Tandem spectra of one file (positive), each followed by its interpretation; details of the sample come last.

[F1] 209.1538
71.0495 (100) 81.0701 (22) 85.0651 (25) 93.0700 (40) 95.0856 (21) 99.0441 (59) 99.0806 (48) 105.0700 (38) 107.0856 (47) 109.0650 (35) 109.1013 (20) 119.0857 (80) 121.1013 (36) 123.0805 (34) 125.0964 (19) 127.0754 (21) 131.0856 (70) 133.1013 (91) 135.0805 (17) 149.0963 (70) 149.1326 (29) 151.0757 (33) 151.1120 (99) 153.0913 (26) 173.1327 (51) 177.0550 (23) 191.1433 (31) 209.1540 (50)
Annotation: Ion C13H21O2+, likely [M+H]+ of C13H20O2; structure open. Elutes at 144 s.
Chance of each structure for C13H20O2 [M+H]+: CC(=O)C=CC12OC1(C)CCCC2(C)C, p=0.22; 3,5,5-trimethyl-4-(3-oxobutyl)cyclohex-2-en-1-one, CC(=O)CCC1C(C)=CC(=O)CC1(C)C, p=0.09; something else, p=0.69
Annotated peaks: 209.1540 precursor; 191.1433 C13H19O+ (H2O lost); 173.1327 C13H17+ (2 H2O lost); 153.0913 C9H13O2+ (C4H8 lost); 151.1120 C10H15O+ (C3H6O lost); 151.0757 C9H11O2+ (C4H10 lost); 149.1326 C11H17+ (C2H4O2 lost); 149.0963 C10H13O+ (C3H8O lost); 135.0805 C9H11O+ (C4H10O lost); 133.1013 C10H13+ (C3H8O2 lost); 131.0856 C10H11+ (C3H10O2 lost); 127.0754 C7H11O2+ (C6H10 lost); 125.0964 C8H13O+ (C5H8O lost); 121.1013 C9H13+ (C4H8O2 lost); 119.0857 C9H11+ (C4H10O2 lost); 109.1013 C8H13+ (C5H8O2 lost); 109.0650 C7H9O+ (C6H12O lost); 107.0856 C8H11+ (C5H10O2 lost); 105.0700 C8H9+ (C5H12O2 lost); 99.0806 C6H11O+ (C7H10O lost); 99.0441 C5H7O2+ (C8H14 lost); 95.0856 C7H11+ (C6H10O2 lost); 93.0700 C7H9+ (C6H12O2 lost); 85.0651 C5H9O+ (C8H12O lost); 81.0701 C6H9+ (C7H12O2 lost); 71.0495 C4H7O+ (C9H14O lost)

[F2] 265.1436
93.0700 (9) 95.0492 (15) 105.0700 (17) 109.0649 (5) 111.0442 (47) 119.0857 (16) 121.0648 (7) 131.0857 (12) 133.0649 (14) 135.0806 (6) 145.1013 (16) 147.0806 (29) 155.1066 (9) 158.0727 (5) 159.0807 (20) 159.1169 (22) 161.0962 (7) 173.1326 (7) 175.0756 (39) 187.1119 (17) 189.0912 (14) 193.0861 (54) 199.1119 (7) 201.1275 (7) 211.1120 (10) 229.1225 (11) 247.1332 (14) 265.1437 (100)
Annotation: Ion formula C15H21O4+; adduct and structure open. Elutes at 144 s.
Annotated peaks: 265.1437 precursor; 247.1332 C15H19O3+ (H2O lost); 229.1225 C15H17O2+ (2 H2O lost); 211.1120 C15H15O+ (3 H2O lost); 201.1275 C14H17O+ (CH2O2 + H2O lost); 199.1119 C14H15O+ (CH6O3 lost); 193.0861 C11H13O3+ (C4H8O lost); 189.0912 C12H13O2+ (C3H8O2 lost); 187.1119 C13H15O+ (C2H6O3 lost); 175.0756 C11H11O2+ (C4H10O2 lost); 173.1326 C13H17+ (C2H4O4 lost); 161.0962 C11H13O+ (C4H8O3 lost); 159.1169 C12H15+ (C3H6O4 lost); 159.0807 C11H11O+ (C4H10O3 lost); 158.0727 C11H10O+•; 155.1066 C9H15O2+ (C6H6O2 lost); 147.0806 C10H11O+ (C5H10O3 lost); 145.1013 C11H13+ (C4H8O4 lost); 135.0806 C9H11O+ (C6H10O3 lost); 133.0649 C9H9O+ (C6H12O3 lost); 131.0857 C10H11+ (C5H10O4 lost); 121.0648 C8H9O+ (C7H12O3 lost); 119.0857 C9H11+ (C6H10O4 lost); 111.0442 C6H7O2+ (C9H14O2 lost); 109.0649 C7H9O+ (C8H12O3 lost); 105.0700 C8H9+ (C7H12O4 lost); 95.0492 C6H7O+ (C9H14O3 lost); 93.0700 C7H9+ (C8H12O4 lost)

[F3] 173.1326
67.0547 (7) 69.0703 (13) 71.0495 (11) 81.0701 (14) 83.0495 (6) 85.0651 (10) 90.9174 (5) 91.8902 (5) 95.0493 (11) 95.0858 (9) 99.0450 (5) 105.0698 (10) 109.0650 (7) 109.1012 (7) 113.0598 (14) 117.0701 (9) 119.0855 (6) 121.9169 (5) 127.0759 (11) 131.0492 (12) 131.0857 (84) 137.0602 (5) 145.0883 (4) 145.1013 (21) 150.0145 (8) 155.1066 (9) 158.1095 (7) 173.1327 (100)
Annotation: Ion formula C13H17+; adduct and structure open. Elutes at 144 s.
Annotated peaks: 173.1327 precursor; 145.1013 C11H13+ (C2H4 lost); 131.0857 C10H11+ (C3H6 lost); 119.0855 C9H11+ (C4H6 lost); 117.0701 C9H9+ (C4H8 lost); 109.1012 C8H13+ (C5H4 lost); 105.0698 C8H9+ (C5H8 lost); 95.0858 C7H11+ (C6H6 lost); 81.0701 C6H9+ (C7H8 lost); 69.0703 C5H9+ (C8H8 lost); 67.0547 C5H7+ (C8H10 lost)

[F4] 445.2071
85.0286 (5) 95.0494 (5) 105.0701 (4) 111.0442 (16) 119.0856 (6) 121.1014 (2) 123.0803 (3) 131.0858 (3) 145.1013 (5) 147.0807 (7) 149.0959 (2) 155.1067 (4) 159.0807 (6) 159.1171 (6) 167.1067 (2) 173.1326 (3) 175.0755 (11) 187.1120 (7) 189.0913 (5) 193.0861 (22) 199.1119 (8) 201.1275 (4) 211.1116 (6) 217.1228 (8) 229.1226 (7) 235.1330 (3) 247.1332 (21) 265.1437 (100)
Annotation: C21H32O10, [M+H]+, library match (level 2). SMILES CC(C=CC1(O)C2(C)COC1(C)CC(OC1OC(CO)C(O)C(O)C1O)C2)=CC(=O)O Isomers are not excluded. Elutes at 145 s.
Annotated peaks: 265.1437 C15H21O4+ (C6H12O6 lost); 247.1332 C15H19O3+ (C6H14O7 lost); 229.1226 C15H17O2+; 217.1228 C14H17O2+; 211.1116 C15H15O+; 201.1275 C14H17O+; 199.1119 C14H15O+; 193.0861 C11H13O3+; 189.0913 C12H13O2+; 187.1120 C13H15O+; 175.0755 C11H11O2+; 173.1326 C13H17+; 159.1171 C12H15+; 159.0807 C11H11O+; 149.0959 C10H13O+; 147.0807 C10H11O+; 145.1013 C11H13+; 131.0858 C10H11+; 119.0856 C9H11+; 111.0442 C6H7O2+; 105.0701 C8H9+; 95.0494 C6H7O+; 85.0286 C4H5O2+

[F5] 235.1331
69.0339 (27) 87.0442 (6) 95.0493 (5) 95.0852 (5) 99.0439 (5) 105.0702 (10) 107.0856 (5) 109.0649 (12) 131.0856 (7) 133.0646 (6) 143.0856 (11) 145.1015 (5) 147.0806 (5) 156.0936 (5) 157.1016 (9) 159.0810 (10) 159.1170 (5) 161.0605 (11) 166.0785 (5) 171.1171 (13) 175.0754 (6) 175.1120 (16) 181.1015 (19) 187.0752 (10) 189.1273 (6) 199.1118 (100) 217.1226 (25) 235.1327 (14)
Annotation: Ion C14H19O3+, likely [M+H]+ of C14H18O3; structure open. Elutes at 145 s.
Annotated peaks: 235.1327 precursor; 217.1226 C14H17O2+ (H2O lost); 199.1118 C14H15O+ (2 H2O lost); 189.1273 C13H17O+ (CH2O2 lost); 187.0752 C12H11O2+ (C2H8O lost); 181.1015 C14H13+ (3 H2O lost); 175.1120 C12H15O+ (C2H4O2 lost); 175.0754 C11H11O2+ (C3H8O lost); 171.1171 C13H15+ (CH2O2 + H2O lost); 161.0605 C10H9O2+ (C4H10O lost); 159.1170 C12H15+ (C2H4O3 lost); 159.0810 C11H11O+ (C3H8O2 lost); 157.1016 C12H13+ (C2H6O3 lost); 147.0806 C10H11O+ (C4H8O2 lost); 145.1015 C11H13+ (C3H6O3 lost); 143.0856 C11H11+ (C3H8O3 lost); 133.0646 C9H9O+ (C5H10O2 lost); 131.0856 C10H11+ (C4H8O3 lost); 109.0649 C7H9O+ (C7H10O2 lost); 107.0856 C8H11+ (C6H8O3 lost); 105.0702 C8H9+ (C6H10O3 lost); 99.0439 C5H7O2+ (C9H12O lost); 95.0852 C7H11+ (C7H8O3 lost); 95.0493 C6H7O+ (C8H12O2 lost); 87.0442 C4H7O2+ (C10H12O lost); 69.0339 C4H5O+ (C10H14O2 lost)

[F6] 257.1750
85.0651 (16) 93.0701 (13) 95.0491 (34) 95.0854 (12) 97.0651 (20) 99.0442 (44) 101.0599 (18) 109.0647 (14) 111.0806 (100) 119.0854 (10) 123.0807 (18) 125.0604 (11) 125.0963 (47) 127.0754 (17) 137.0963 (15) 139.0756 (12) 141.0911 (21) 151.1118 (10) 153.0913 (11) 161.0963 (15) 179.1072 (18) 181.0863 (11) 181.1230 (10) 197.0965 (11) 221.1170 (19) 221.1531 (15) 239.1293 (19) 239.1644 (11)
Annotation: Tentative composition C14H25O4+. Elutes at 147 s.
Annotated peaks: 239.1644 C14H23O3+ (H2O lost); 221.1531 C14H21O2+ (2 H2O lost); 181.1230 C11H17O2+ (C3H8O2 lost); 179.1072 C11H15O2+ (C3H10O2 lost); 161.0963 C11H13O+ (C3H12O3 lost); 153.0913 C9H13O2+ (C5H12O2 lost); 151.1118 C10H15O+ (C4H10O3 lost); 141.0911 C8H13O2+ (C6H12O2 lost); 139.0756 C8H11O2+ (C6H14O2 lost); 137.0963 C9H13O+ (C5H12O3 lost); 127.0754 C7H11O2+ (C7H14O2 lost); 125.0963 C8H13O+ (C6H12O3 lost); 125.0604 C7H9O2+ (C7H16O2 lost); 119.0854 C9H11+ (C5H14O4 lost); 111.0806 C7H11O+ (C7H14O3 lost); 109.0647 C7H9O+ (C7H16O3 lost); 101.0599 C5H9O2+ (C9H16O2 lost); 99.0442 C5H7O2+ (C9H18O2 lost); 97.0651 C6H9O+ (C8H16O3 lost); 95.0854 C7H11+ (C7H14O4 lost); 95.0491 C6H7O+ (C8H18O3 lost); 93.0701 C7H9+ (C7H16O4 lost); 85.0651 C5H9O+ (C9H16O3 lost)

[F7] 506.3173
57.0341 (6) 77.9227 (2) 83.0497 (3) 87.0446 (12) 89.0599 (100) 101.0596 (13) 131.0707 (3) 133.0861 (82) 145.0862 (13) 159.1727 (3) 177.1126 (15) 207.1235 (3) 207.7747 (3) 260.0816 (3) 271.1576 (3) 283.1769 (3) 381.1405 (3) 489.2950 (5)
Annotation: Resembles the [M+NH4]+ spectrum of undecaethylene glycol (OCCOCCOCCOCCOCCOCCOCCOCCOCCOCCOCCO, m/z 520.3328); the precursor differs by -CH2. That gives C21H44O12 ([M+NH4]+). Suggests one CH2 fewer (demethylated form or lower homolog). The scaffold is a hypothesis. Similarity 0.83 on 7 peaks. Elutes at 147 s.
Annotated peaks: 207.1235 C9H19O5+; 177.1126 C8H17O4+; 133.0861 C6H13O3+; 131.0707 C6H11O3+; 89.0599 C4H9O2+; 87.0446 C4H7O2+

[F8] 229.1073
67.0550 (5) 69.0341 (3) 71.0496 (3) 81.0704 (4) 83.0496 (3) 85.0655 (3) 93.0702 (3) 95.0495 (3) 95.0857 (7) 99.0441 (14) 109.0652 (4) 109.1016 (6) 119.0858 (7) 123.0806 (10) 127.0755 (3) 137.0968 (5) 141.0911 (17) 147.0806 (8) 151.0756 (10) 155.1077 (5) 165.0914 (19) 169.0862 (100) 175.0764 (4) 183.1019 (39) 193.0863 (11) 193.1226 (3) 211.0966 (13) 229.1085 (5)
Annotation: Ion C11H17O5+, likely [M+H]+ of C11H16O5; structure open. Elutes at 148 s.
Annotated peaks: 229.1085 precursor; 211.0966 C11H15O4+ (H2O lost); 193.0863 C11H13O3+ (2 H2O lost); 183.1019 C10H15O3+ (CH2O2 lost); 169.0862 C9H13O3+ (C2H4O2 lost); 165.0914 C10H13O2+ (CH2O2 + H2O lost); 155.1077 C9H15O2+ (C2H2O3 lost); 151.0756 C9H11O2+ (C2H6O3 lost); 147.0806 C10H11O+ (CH6O4 lost); 141.0911 C8H13O2+ (C3H4O3 lost); 137.0968 C9H13O+ (C2H4O4 lost); 119.0858 C9H11+ (C2H6O5 lost); 109.1016 C8H13+ (C3H4O5 lost); 109.0652 C7H9O+ (C4H8O4 lost); 99.0441 C5H7O2+ (C6H10O3 lost); 95.0857 C7H11+ (C4H6O5 lost); 67.0550 C5H7+ (C6H10O5 lost)

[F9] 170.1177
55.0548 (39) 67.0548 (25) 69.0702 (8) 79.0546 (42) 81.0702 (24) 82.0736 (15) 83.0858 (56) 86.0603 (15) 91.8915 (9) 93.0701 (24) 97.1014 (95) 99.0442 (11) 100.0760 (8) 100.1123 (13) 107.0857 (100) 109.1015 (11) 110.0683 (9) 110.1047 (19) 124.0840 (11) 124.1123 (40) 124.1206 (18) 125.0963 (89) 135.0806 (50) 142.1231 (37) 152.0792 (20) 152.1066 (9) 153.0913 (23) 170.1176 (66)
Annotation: Ion formula C9H16NO2+; adduct and structure open. Elutes at 148 s.
Chance of each structure for C9H17NO3 [M+H-H2O]+: 9-amino-9-oxononanoic acid, NC(=O)CCCCCCCC(=O)O, p=0.10; something else, p=0.90
Annotated peaks: 170.1176 precursor; 153.0913 C9H13O2+ (NH3 lost); 152.1066 C9H14NO+ (H2O lost); 142.1231 C8H16NO+ (CO lost); 135.0806 C9H11O+ (H2O + NH3 lost); 125.0963 C8H13O+ (CH3NO lost); 124.1123 C8H14N+ (CH2O2 lost); 109.1015 C8H13+ (CH3NO2 lost); 107.0857 C8H11+ (CH5NO2 lost); 100.1123 C6H14N+ (C3H2O2 lost); 100.0760 C5H10NO+ (C4H6O lost); 99.0442 C5H7O2+ (C4H9N lost); 97.1014 C7H13+ (C2H3NO2 lost); 93.0701 C7H9+ (C2H7NO2 lost); 86.0603 C4H8NO+ (C5H8O lost); 83.0858 C6H11+ (C3H5NO2 lost); 81.0702 C6H9+ (C3H7NO2 lost); 79.0546 C6H7+ (C3H9NO2 lost); 69.0702 C5H9+ (C4H7NO2 lost); 67.0548 C5H7+ (C4H9NO2 lost); 55.0548 C4H7+ (C5H9NO2 lost)

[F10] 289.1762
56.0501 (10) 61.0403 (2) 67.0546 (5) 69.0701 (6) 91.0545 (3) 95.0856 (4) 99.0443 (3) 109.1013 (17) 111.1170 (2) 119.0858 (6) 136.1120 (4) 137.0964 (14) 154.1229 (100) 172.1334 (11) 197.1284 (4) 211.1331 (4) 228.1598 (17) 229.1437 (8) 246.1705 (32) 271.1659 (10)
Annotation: Ion C13H25N2O5+, likely [M+H]+ of C13H24N2O5; structure open. Elutes at 148 s.
Annotated peaks: 271.1659 C13H23N2O4+ (H2O lost); 246.1705 C12H24NO4+ (HNCO lost); 229.1437 C12H21O4+ (CH4N2O lost); 228.1598 C12H22NO3+ (CH3NO2 lost); 211.1331 C12H19O3+ (CH6N2O2 lost); 197.1284 C10H17N2O2+ (C3H8O3 lost); 172.1334 C9H18NO2+ (C4H7NO3 lost); 154.1229 C9H16NO+ (C4H9NO4 lost); 137.0964 C9H13O+ (C4H12N2O4 lost); 136.1120 C9H14N+ (C4H11NO5 lost); 119.0858 C9H11+ (C4H14N2O5 lost); 109.1013 C8H13+ (C5H12N2O5 lost); 69.0701 C5H9+; 67.0546 C5H7+; 56.0501 C3H6N+

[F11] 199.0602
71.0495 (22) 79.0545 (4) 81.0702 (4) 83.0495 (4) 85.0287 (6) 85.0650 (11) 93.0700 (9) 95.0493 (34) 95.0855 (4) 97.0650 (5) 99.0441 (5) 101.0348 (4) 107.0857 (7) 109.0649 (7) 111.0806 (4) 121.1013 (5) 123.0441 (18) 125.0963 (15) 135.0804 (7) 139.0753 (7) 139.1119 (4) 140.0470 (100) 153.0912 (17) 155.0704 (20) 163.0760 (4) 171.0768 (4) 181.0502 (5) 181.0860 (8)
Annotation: Ion C9H11O5+, likely [M+H]+ of C9H10O5; structure open. Elutes at 149 s.
Chance of each structure for C9H10O5 [M+H]+: Syringic acid, COc1cc(C(=O)O)cc(OC)c1O, p=0.30; 3-Hydroxy-4,5-dimethoxybenzoic acid, COc1cc(C(=O)O)cc(O)c1OC, p=0.17; something else, p=0.53
Annotated peaks: 181.0502 C9H9O4+ (H2O lost); 155.0704 C8H11O3+ (CO2 lost); 140.0470 C7H8O3+•; 123.0441 C7H7O2+ (C2H4O3 lost); 111.0806 C7H11O+ (C2O4 lost); 109.0649 C7H9O+ (C2H2O4 lost); 99.0441 C5H7O2+ (C4H4O3 lost); 97.0650 C6H9O+ (C3H2O4 lost); 95.0493 C6H7O+ (C3H4O4 lost); 93.0700 C7H9+ (C2H2O5 lost); 85.0650 C5H9O+ (C4H2O4 lost); 85.0287 C4H5O2+ (C5H6O3 lost); 79.0545 C6H7+ (C3H4O5 lost); 71.0495 C4H7O+ (C5H4O4 lost)

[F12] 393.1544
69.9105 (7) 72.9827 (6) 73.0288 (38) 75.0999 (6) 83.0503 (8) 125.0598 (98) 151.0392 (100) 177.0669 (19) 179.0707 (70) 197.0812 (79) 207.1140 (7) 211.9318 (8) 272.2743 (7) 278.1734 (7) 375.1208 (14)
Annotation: Ion formula C20H25O8+; adduct and structure open. Elutes at 149 s.
Annotated peaks: 197.0812 C10H13O4+ (C10H12O4 lost); 179.0707 C10H11O3+; 151.0392 C8H7O3+; 125.0598 C7H9O2+; 73.0288 C3H5O2+

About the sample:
Organism or sample type: Homo sapiens
MS platform: Q Exactive
Sample: material: skin swab
Study: Pharm vs Control Skin study
Repository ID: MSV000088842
